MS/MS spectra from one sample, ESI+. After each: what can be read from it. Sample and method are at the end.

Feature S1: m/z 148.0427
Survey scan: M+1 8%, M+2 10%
74.0067 <96> [C2H4NS+]
84.0451 <63> [C4H6NO+]
90.0555 <10> [C3H8NO2+]
102.0013 <29> [C3H4NOS+]
102.0555 <20> [C4H8NO2+]
120.0118 <100> [C3H6NO2S+]
130.0503 <16>
133.0192 <4>
148.0428 <91> [precursor]
Composition C5H10NO2S+; not identified further. Likely class: Carboxylic acids and derivatives. Confidence 0.94. Elutes at 6.3 min. Collision energy 35.

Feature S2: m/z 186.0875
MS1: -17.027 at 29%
70.0659 <59> [C4H8N+]
84.0451 <27> [C4H6NO+]
113.0715 <8> [C5H9N2O+]
115.0869 <5> [C5H11N2O+]
116.0710 <20> [C5H10NO2+]
130.1594 <6>
141.0661 <30> [C6H9N2O2+]
169.0611 <100> [C7H9N2O3+]
Composition C7H12N3O3+; not identified further. Confidence 1.00. Elutes at 5.8 min. Collision energy 35.

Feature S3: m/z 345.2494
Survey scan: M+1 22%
69.0344 <4> [C4H5O+]
70.0659 <14> [C4H8N+]
72.0815 <25> [C4H10N+]
84.0815 <51> [C5H10N+]
86.0971 <5> [C5H12N+]
101.1079 <7> [C5H13N2+]
116.0711 <6> [C5H10NO2+]
129.1026 <100> [C6H13N2O+]
130.0865 <12> [C6H12NO2+]
147.1131 <16> [C6H15N2O2+]
171.1493 <15> [C9H19N2O+]
183.1493 <12> [C10H19N2O+]
199.1450 <4> [C10H19N2O2+]
217.1550 <4> [C10H21N2O3+]
228.1704 <9>
246.1817 <12> [C11H24N3O3+]
345.2500 <19> [precursor]
C16H33N4O4+; most likely C16H32N4O4 as [M+H]+. No structure assigned. Likely class: Polypeptides. Confidence 0.96. Elutes at 6.5 min. Collision energy 35.
Chance of each structure for C16H32N4O4 [M+H]+: Lys-Val-Val, CC(C)C(NC(=O)C(NC(=O)C(N)CCCCN)C(C)C)C(=O)O, p=0.44 | none of these, p=0.56

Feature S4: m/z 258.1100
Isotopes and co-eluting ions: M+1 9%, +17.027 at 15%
84.0450 <4>
86.0971 <10> [C5H12N+]
104.1075 <100> [C5H14NO+]
125.0000 <12> [C2H6O4P+]
184.0737 <17> [C5H15NO4P+]
240.2694 <5>
258.1104 <21> [precursor]
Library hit: Glycero-3-phosphocholine; C8H21NO6P; [M]+; O=P(O)(OCC[N+](C)(C)C)OCC(O)CO. (Lipids and lipid-like molecules / Glycerophospholipids). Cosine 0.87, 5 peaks. Elutes at 6.2 min. Collision energy 35.

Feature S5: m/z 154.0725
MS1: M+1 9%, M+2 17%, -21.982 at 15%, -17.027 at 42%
109.0514 <6> [C4H5N4+]
110.0717 <9>
126.0778 <100>
136.0620 <28> [C5H6N5+]
154.0726 <95> [precursor]
C5H7N5O, [M+H]+: Nc1ncnc(N)c1NC=O or an isomer (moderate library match). Compound class: Organoheterocyclic compounds / Diazines. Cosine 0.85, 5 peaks. Elutes at 6.4 min. Collision energy 35.

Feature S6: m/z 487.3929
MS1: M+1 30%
56.0504 <13> [C3H6N+]
61.0114 <4> [C2H5S+]
102.0555 <7> [C4H8NO2+]
104.0534 <49> [C4H10NS+]
133.0320 <53> [C5H9O2S+]
150.0586 <100> [C5H12NO2S+]
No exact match. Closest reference: Met-C23:0, CCCCCCCCCCCCCCCCCCCCCCC(=O)NC(CCSC)C(=O)O ([M+H]+ 486.3975), shifted by +0.9952 (+N -CH). That gives C27H54N2O3S ([M+H]+). Treat the relationship as a lead only. Elutes at 6.3 min. Collision energy 35.

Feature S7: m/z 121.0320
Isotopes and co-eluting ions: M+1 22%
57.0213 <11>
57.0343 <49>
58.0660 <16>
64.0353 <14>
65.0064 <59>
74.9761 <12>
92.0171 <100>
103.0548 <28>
Unknown. Elutes at 6.3 min. Collision energy 35.

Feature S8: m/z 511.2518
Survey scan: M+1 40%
70.0659 <76> [C4H8N+]
86.0607 <6> [C4H8NO+]
86.0971 <5> [C5H12N+]
127.0869 <100> [C6H11N2O+]
132.0657 <9> [C5H10NO3+]
155.0817 <69> [C7H11N2O2+]
171.0765 <6> [C7H11N2O3+]
187.1081 <39> [C8H15N2O3+]
208.1087 <5> [C10H14N3O2+]
226.1190 <7> [C10H16N3O3+]
229.1186 <55> [C10H17N2O4+]
244.1295 <11> [C10H18N3O4+]
250.1186 <7>
268.1294 <10> [C12H18N3O4+]
283.1396 <6> [C11H23O8+]
286.1400 <10>
304.8755 <7>
325.1507 <9>
357.1770 <16>
380.1931 <6> [C17H26N5O5+]
454.2298 <8>
511.2517 <11> [precursor]
C22H35N6O8+; most likely C22H34N6O8 as [M+H]+. No structure assigned. Likely class: Polypeptides. Confidence 0.97. Elutes at 5.8 min. Collision energy 35.
Chance of each structure for C22H34N6O8 [M+H]+: CC(NC(=O)C1CCCN1C(=O)CN)C(=O)NCC(=O)N1CCCC1C(=O)N1CC(O)CC1C(=O)O (in silico), p=0.11 | none of these, p=0.89

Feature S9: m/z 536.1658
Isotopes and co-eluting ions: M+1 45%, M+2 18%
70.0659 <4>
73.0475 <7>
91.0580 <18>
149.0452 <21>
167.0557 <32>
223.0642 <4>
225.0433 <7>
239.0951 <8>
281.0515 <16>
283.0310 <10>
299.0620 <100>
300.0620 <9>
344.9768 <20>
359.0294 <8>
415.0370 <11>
Not annotated. Elutes at 6.5 min. Collision energy 35.

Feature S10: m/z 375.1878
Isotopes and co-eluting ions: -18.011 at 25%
70.0658 <12> [C4H8N+]
72.0815 <34> [C4H10N+]
84.0450 <13> [C4H6NO+]
84.0815 <9> [C5H10N+]
86.0971 <100> [C5H12N+]
113.9640 <8>
118.0866 <13> [C5H12NO2+]
129.1023 <12> [C6H13N2O+]
132.1021 <75> [C6H14NO2+]
133.0610 <14> [C4H9N2O3+]
141.0661 <15> [C6H9N2O2+]
143.1182 <29> [C7H15N2O+]
147.0766 <17> [C5H11N2O3+]
159.0768 <20> [C6H11N2O3+]
171.1132 <18> [C8H15N2O2+]
173.0563 <9> [C6H9N2O4+]
187.0717 <29> [C7H11N2O4+]
195.1130 <9> [C10H15N2O2+]
201.1240 <11> [C9H17N2O3+]
205.0822 <37> [C7H13N2O5+]
227.0662 <26> [C9H11N2O5+]
244.0932 <12> [C9H14N3O5+]
C15H27N4O7+; most likely C15H26N4O7 as [M+H]+. No structure assigned. Confidence 0.97. Elutes at 5.9 min. Collision energy 35.

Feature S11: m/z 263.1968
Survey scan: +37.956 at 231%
52.9180 <5>
70.0660 <11> [C4H8N+]
82.9046 <5>
84.0449 <12> [C4H6NO+]
86.0971 <100> [C5H12N+]
87.1003 <10>
114.9532 <5>
120.0809 <10> [C8H10N+]
123.9701 <5>
129.1022 <8> [C6H13N2O+]
131.1605 <5>
132.1022 <65> [C6H14NO2+]
155.8807 <5>
162.0382 <5>
167.9076 <6>
174.1023 <6>
245.1230 <8>
246.0874 <39>
247.0898 <5>
Composition C12H27N2O4+; not identified further. Likely class: Carboxylic acids and derivatives. Confidence 1.00. Elutes at 5.9 min. Collision energy 35.

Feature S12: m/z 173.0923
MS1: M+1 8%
70.0659 <100> [C4H8N+]
86.0971 <13> [C5H12N+]
116.0710 <11> [C5H10NO2+]
173.0924 <28> [precursor]
Glycyl-L-proline, NCC(=O)N1CCCC1C(=O)O or a close isomer (C7H12N2O3, [M+H]+). Likely class: Carboxylic acids and derivatives. Confidence 0.93. Elutes at 6.0 min. Collision energy 35.
Chance of each structure for C7H12N2O3 [M+H]+: Glycyl-L-proline, NCC(=O)N1CCCC1C(=O)O, p=0.93 | none of these, p=0.07

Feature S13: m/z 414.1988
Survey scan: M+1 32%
70.0659 <59> [C4H8N+]
86.0607 <12> [C4H8NO+]
86.0971 <6> [C5H12N+]
127.0869 <100> [C6H11N2O+]
155.0817 <54> [C7H11N2O2+]
171.0765 <10> [C7H11N2O3+]
212.0953 <8>
244.1659 <5> [C11H22N3O3+]
260.1247 <20> [C10H18N3O5+]
304.8653 <5>
C17H28N5O7+; most likely C17H27N5O7 as [M+H]+. No structure assigned. Likely class: Polypeptides. Confidence 0.96. Elutes at 6.4 min. Collision energy 35.
Chance of each structure for C17H27N5O7 [M+H]+: CC(NC(=O)CNC(=O)C1CC(O)CN1C(=O)C1CCCN1C(=O)CN)C(=O)O (in silico), p=0.14 | none of these, p=0.86

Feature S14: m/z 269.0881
70.0659 <12> [C4H8N+]
110.0718 <9> [C5H8N3+]
127.0870 <23> [C6H11N2O+]
137.0460 <100> [C5H5N4O+]
155.0818 <10> [C7H11N2O2+]
156.0770 <6> [C6H10N3O2+]
C10H13N4O5+; most likely C10H12N4O5 as [M+H]+. No structure assigned. Confidence 0.98. Elutes at 6.3 min. Collision energy 35.
Chance of each structure for C10H12N4O5 [M+H]+: Inosine, O=c1nc[nH]c2c1ncn2C1OC(CO)C(O)C1O, p=0.30 | Allopurinol riboside, OCC1OC(n2ncc3c(O)ncnc32)C(O)C1O, p=0.11 | none of these, p=0.59

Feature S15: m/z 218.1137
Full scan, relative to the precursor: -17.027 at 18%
70.0659 <70> [C4H8N+]
83.0611 <16> [C4H7N2+]
84.0450 <60> [C4H6NO+]
84.0815 <15> [C5H10N+]
89.0717 <12> [C3H9N2O+]
90.0555 <33> [C3H8NO2+]
101.0716 <11> [C4H9N2O+]
102.0555 <8> [C4H8NO2+]
106.0504 <19> [C3H8NO3+]
130.0502 <100> [C5H8NO3+]
144.0810 <83>
145.0841 <20>
146.0603 <8>
147.0766 <89> [C5H11N2O3+]
154.0865 <22>
155.0817 <19> [C7H11N2O2+]
183.0766 <11> [C8H11N2O3+]
184.0607 <29>
200.1033 <54> [C8H14N3O3+]
201.0872 <41> [C8H13N2O4+]
202.0174 <14>
218.1135 <10> [precursor]
C8H16N3O4+; most likely C8H15N3O4 as [M+H]+. No structure assigned. Confidence 0.99. Elutes at 6.0 min. Collision energy 35.

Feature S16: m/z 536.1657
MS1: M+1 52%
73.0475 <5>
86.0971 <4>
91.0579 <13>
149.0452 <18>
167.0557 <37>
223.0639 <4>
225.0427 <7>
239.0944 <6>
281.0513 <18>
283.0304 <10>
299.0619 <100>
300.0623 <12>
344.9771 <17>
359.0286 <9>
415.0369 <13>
No annotation. Elutes at 5.9 min. Collision energy 35.

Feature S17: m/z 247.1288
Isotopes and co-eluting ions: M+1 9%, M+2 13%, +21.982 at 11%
70.0296 <6> [C3H4NO+]
72.0815 <8> [C4H10N+]
74.0608 <12> [C3H8NO+]
84.0451 <8> [C4H6NO+]
84.0816 <5> [C5H10N+]
86.0971 <100> [C5H12N+]
88.0400 <12> [C3H6NO2+]
130.0502 <14> [C5H8NO3+]
132.1021 <23> [C6H14NO2+]
141.1025 <9> [C7H13N2O+]
147.0768 <16> [C5H11N2O3+]
166.0867 <9> [C9H12NO2+]
170.0453 <5> [C7H8NO4+]
183.1133 <5> [C9H15N2O2+]
187.1082 <5> [C8H15N2O3+]
201.1236 <27> [C9H17N2O3+]
247.1297 <7> [precursor]
C10H19N2O5+; most likely C10H18N2O5 as [M+H]+. No structure assigned. Likely class: Carboxylic acids and derivatives. Confidence 0.99. Elutes at 5.9 min. Collision energy 35.
Chance of each structure for C10H18N2O5 [M+H]+: Asp-Ile, CCC(C)C(NC(=O)C(N)CC(=O)O)C(=O)O, p=0.14 | aspartylleucine, CC(C)CC(NC(=O)C(N)CC(=O)O)C(=O)O, p=0.04 | none of these, p=0.82

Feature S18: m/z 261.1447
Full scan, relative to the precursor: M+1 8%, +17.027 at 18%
84.0451 <8> [C4H6NO+]
86.0971 <100> [C5H12N+]
102.0554 <4> [C4H8NO2+]
130.0501 <5> [C5H8NO3+]
132.1022 <9>
148.0607 <21> [C5H10NO4+]
197.1286 <8>
243.1344 <4> [C11H19N2O4+]
261.1457 <5> [precursor]
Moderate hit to Leu-Glu, CC(C)CC(N)C(=O)NC(CCC(=O)O)C(=O)O; C11H20N2O5 as [M+H]+. The formula is firmer than the structure. Alternative with the same formula: Isoleucylglutamate (CCC(C)C(N)C(=O)NC(CCC(=O)O)C(=O)O). Compound class: Carboxylic acids and derivatives. Elutes at 5.9 min. Collision energy 35.

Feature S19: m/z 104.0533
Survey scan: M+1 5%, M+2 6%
56.0503 <39> [C3H6N+]
61.0115 <100> [C2H5S+]
Composition C4H10NS+; not identified further. May be an in-source fragment. Confidence 1.00. Elutes at 6.3 min. Collision energy 35.

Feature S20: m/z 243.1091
70.0659 <100> [C4H8N+]
84.0451 <13> [C4H6NO+]
86.0607 <7> [C4H8NO+]
86.0970 <4> [C5H12N+]
110.0717 <24> [C5H8N3+]
127.0869 <32> [C6H11N2O+]
130.0501 <21> [C5H8NO3+]
132.0658 <4> [C5H10NO3+]
147.0766 <49> [C5H11N2O3+]
155.0817 <25> [C7H11N2O2+]
156.0771 <12> [C6H10N3O2+]
225.0988 <5> [C9H13N4O3+]
226.1188 <7>
227.1028 <11>
Composition C9H15N4O4+; not identified further. Likely class: Carboxylic acids and derivatives. Confidence 1.00. Elutes at 6.0 min. Collision energy 35.

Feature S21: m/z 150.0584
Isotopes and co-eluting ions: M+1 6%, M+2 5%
56.0503 <73> [C3H6N+]
61.0114 <28> [C2H5S+]
74.0608 <5> [C3H8NO+]
87.0270 <8> [C4H7S+]
102.0555 <31> [C4H8NO2+]
104.0533 <100> [C4H10NS+]
133.0320 <81> [C5H9O2S+]
150.0585 <15> [precursor]
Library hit: Methionine; C5H11NO2S; [M+H]+; CSCCC(N)C(=O)O. Compound class: Carboxylic acids and derivatives. Elutes at 6.3 min. Collision energy 35.

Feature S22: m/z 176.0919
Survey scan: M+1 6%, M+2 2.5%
70.0659 <5>
84.0450 <10> [C4H6NO+]
85.0290 <4> [C4H5O2+]
88.0400 <5>
112.0761 <100> [C6H10NO+]
118.0867 <17>
130.0865 <83> [C6H12NO2+]
158.0814 <37> [C7H12NO3+]
176.0920 <53> [precursor]
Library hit: C(=O)(O)CCC(NCC)C(=O)O; C7H13NO4; [M+H]+. Stereochemistry is not determined. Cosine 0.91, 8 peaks. Elutes at 6.2 min. Collision energy 35.

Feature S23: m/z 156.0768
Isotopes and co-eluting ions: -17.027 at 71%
70.0659 <5> [C4H8N+]
86.0606 <15> [C4H8NO+]
95.0609 <5> [C5H7N2+]
110.0717 <100> [C5H8N3+]
111.0557 <21> [C5H7N2O+]
128.0821 <47> [C5H10N3O+]
156.0769 <38> [precursor]
Composition C6H10N3O2+; not identified further. Likely class: Carboxylic acids and derivatives. May be an in-source fragment. Confidence 1.00. Elutes at 5.9 min. Collision energy 35.

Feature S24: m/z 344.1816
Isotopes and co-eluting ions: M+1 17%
70.0659 <100> [C4H8N+]
72.0816 <58> [C4H10N+]
84.0452 <8> [C4H6NO+]
84.0815 <9> [C5H10N+]
86.0971 <11> [C5H12N+]
89.0605 <7> [C4H9O2+]
102.0556 <15> [C4H8NO2+]
116.0710 <93> [C5H10NO2+]
118.0866 <10> [C5H12NO2+]
127.0870 <23> [C6H11N2O+]
129.1027 <14> [C6H13N2O+]
155.0819 <11> [C7H11N2O2+]
156.0771 <12> [C6H10N3O2+]
157.0133 <15> [C6H5O5+]
169.1337 <10> [C9H17N2O+]
183.1132 <16> [C9H15N2O2+]
199.1081 <22> [C9H15N2O3+]
201.1235 <55> [C9H17N2O3+]
212.0956 <21> [C13H12N2O+•]
227.1024 <36>
229.1186 <53> [C10H17N2O4+]
344.1817 <13> [precursor]
C15H26N3O6+; most likely C15H25N3O6 as [M+H]+. No structure assigned. Likely class: Carboxylic acids and derivatives. Confidence 0.95. Elutes at 6.2 min. Collision energy 35.
Chance of each structure for C15H25N3O6 [M+H]+: Val-Glu-Pro, CC(C)C(N)C(=O)NC(CCC(=O)O)C(=O)N1CCCC1C(=O)O, p=0.20 | Glu-Val-Pro, CC(C)C(NC(=O)C(N)CCC(=O)O)C(=O)N1CCCC1C(=O)O, p=0.11 | none of these, p=0.69

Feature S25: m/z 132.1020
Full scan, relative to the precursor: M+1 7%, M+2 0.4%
69.0707 <6> [C5H9+]
86.0971 <100> [C5H12N+]
C6H14NO2+; most likely C6H13NO2 as [M+H]+. No structure assigned. Likely class: Carboxylic acids and derivatives. Confidence 0.95. Elutes at 6.2 min. Collision energy 35.
Chance of each structure for C6H13NO2 [M+H]+: Leucine, CC(C)CC(N)C(=O)O, p=0.31 | Isoleucine, CCC(C)C(N)C(=O)O, p=0.05 | none of these, p=0.64

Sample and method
Source: Bacteroides thetaiotaomicron
Acquired on: Thermo Q-Exactive HF
Material: microbial cells
Strain: ATCC 29148
Treatment: 13C-labelled inulin tracer
Time: 24 h
Method: HILIC-HRMS
Study: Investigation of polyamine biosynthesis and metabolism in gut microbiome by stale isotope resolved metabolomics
